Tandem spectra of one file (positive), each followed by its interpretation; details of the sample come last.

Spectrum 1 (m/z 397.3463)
strong (>30%): 397.3468 [precursor] 141.1272 [C9H17O+] 123.1167 [C9H15+] 95.0855 [C7H11+]
medium (5-30%): 379.3372 215.1793 [C16H23+] 161.1325 [C12H17+] 147.1169 135.1167 121.1012 109.1011 [C8H13+] 107.0854 [C8H11+] 81.0701 [C6H9+] 57.0704 [C4H9+]
Assignment: The ion is C28H45O+. Class: Steroids and steroid derivatives. (p = 1.00). Retention time: 431 s.
Chance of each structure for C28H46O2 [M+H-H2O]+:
  CC(CCC(=O)C(C)(C)C)C1CCC2C3CC=C4CC(O)CCC4(C)C3CCC12C, p=0.20
  CC(C)CC(=O)CCC(C)C1CCC2C3CC=C4CC(O)CCC4(C)C3CCC12C, p=0.03
  other, p=0.77

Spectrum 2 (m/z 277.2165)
strong (>30%): 277.2171 [precursor] 135.1168 121.1011 109.1013 [C8H13+] 107.0856 [C8H11+] 95.0856 [C7H11+] 93.0699 [C7H9+] 81.0701 [C6H9+] 79.0544 [C6H7+] 67.0545 [C5H7+]
medium (5-30%): 149.1324 [C11H17+] 147.1172 105.0699 [C8H9+] 69.0702 [C5H9+]
Assignment: The ion is C18H29O2+. (p = 1.00). Retention time: 455 s.

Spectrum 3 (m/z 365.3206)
strong (>30%): 365.3198 [precursor]
medium (5-30%): 255.2105 [C19H27+] 253.1950 [C19H25+] 213.1635 [C16H21+] 199.1480 [C15H19+] 159.1165 [C12H15+] 147.1163 145.1007 135.1168 109.1011 [C8H13+] 107.0854 [C8H11+] 95.0856 [C7H11+] 81.0701 [C6H9+] 69.0702 [C5H9+]
Assignment: The ion is C27H41+. Class: Steroids and steroid derivatives. (p = 0.99). Retention time: 450 s.

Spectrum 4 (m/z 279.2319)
strong (>30%): 279.2319 [precursor] 123.1168 [C9H15+] 109.1012 [C8H13+] 95.0855 [C7H11+] 81.0700 [C6H9+] 67.0546 [C5H7+]
medium (5-30%): 149.1326 [C11H17+] 137.1327 [C10H17+] 135.1172 121.1011 107.0856 [C8H11+] 93.0700 [C7H9+] 83.0855 [C6H11+] 69.0702 [C5H9+]
Assignment: The ion is C18H31O2+. Class: Fatty Acyls. May be an in-source fragment. (p = 1.00). Retention time: 450 s.

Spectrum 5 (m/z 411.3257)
strong (>30%): 411.3249 [precursor]
medium (5-30%): 255.2107 [C19H27+] 215.1794 [C16H23+] 161.1325 [C12H17+] 159.1169 [C12H15+] 149.1325 [C11H17+] 147.1168 135.1168 133.1012 121.1012 109.1012 [C8H13+] 107.0855 [C8H11+] 95.0856 [C7H11+] 81.0701 [C6H9+]
Assignment: The ion is C28H43O2+. Class: Steroids and steroid derivatives. (p = 1.00). Retention time: 412 s.

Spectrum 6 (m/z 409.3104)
strong (>30%): 267.1746 [C19H23O+] 173.0960 [C12H13O+] 107.0857 [C8H11+] 95.0855 [C7H11+] 83.0857 [C6H11+] 81.0700 [C6H9+] 69.0702 [C5H9+]
medium (5-30%): 391.3436 159.1171 [C12H15+] 155.1431 [C10H19O+] 135.1171 121.1010 109.1012 [C8H13+] 57.0704 [C4H9+]
Assignment: The ion is C28H41O2+. Class: Steroids and steroid derivatives. (p = 1.00). Retention time: 454 s.

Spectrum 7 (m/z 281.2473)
strong (>30%): 141.1272 [C9H17O+] 123.1167 [C9H15+] 109.1011 [C8H13+] 107.0855 [C8H11+] 95.0855 [C7H11+] 83.0856 [C6H11+] 81.0700 [C6H9+] 71.0858 [C5H11+] 69.0702 [C5H9+] 67.0545 [C5H7+] 57.0703 [C4H9+]
medium (5-30%): 133.1010 97.1012 [C7H13+] 79.0544 [C6H7+]
Assignment: The ion is C18H33O2+. Class: Fatty Acyls. (p = 1.00). Retention time: 432 s.

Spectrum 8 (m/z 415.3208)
strong (>30%): 415.3195 [precursor] 397.3098 [C27H41O2+ (H2O lost)] 255.2108 [C19H27+] 161.1325 [C12H17+] 159.1169 [C12H15+] 147.1168 135.1167 107.0855 [C8H11+]
medium (5-30%): 145.1012 133.1012 121.1011 119.0855 [C9H11+] 109.1012 [C8H13+] 95.0855 [C7H11+]
Assignment: The ion is C27H43O3+. Class: Steroids and steroid derivatives. (p = 1.00). Retention time: 412 s.

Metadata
Source given for the study: environmental samples
Acquired on: Q Exactive
Method: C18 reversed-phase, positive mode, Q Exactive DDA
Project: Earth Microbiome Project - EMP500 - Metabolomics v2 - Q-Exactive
